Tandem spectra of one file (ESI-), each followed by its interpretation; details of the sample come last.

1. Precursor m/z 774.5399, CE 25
140.010 3 / 196.035 2 / 229.194 5 C17H25- / 283.241 42 C21H31- / 327.231 100 C22H31O2- / 327.275 4 / 446.300 11 C23H45NO5P- / 464.312 35 / 774.540 41 C45H77NO7P- precursor
Assignment: Ion formula C45H77NO7P-; adduct and structure open. Likely class: Glycerophospholipids. Estimated probability 1.00. Elutes at 10.8 min.

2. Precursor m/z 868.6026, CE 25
102.955 8 / 168.026 5 / 197.191 5 / 279.231 33 C18H31O2- / 283.262 6 C18H35O2- / 297.277 36 C19H37O2- / 303.231 100 C20H31O2- / 522.351 10 C26H53NO7P- / 742.538 16 / 781.445 5 / 800.504 25 / 808.585 40
Assignment: Head-group and chain ions give phosphatidylcholine: PC 19:0_20:4, C47H86NO8P, [M+HCOO]-. Elutes at 10.8 min.

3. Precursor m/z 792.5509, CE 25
112.848 2 / 140.010 7 C2H7NO4P- / 196.036 2 / 227.159 4 / 231.210 4 / 283.262 55 C18H35O2- / 285.256 28 C21H33- / 329.200 3 / 329.246 100 C22H33O2- / 329.293 3 / 462.285 2 / 480.307 13 C23H47NO7P- / 624.147 2 / 792.549 27 C45H79NO8P- precursor
Assignment: [M-H]- of PE 18:0_22:5, C45H80NO8P (rule-based lipid annotation). Elutes at 11.0 min.

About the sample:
Source: Mus musculus
Mass spectrometer: Thermo Q Exactive Plus Orbitrap
Method: negative mode, reversed phase C18
Treatment: normal diet
Genotype: wild type
Material: liver
Time: 16 weeks
This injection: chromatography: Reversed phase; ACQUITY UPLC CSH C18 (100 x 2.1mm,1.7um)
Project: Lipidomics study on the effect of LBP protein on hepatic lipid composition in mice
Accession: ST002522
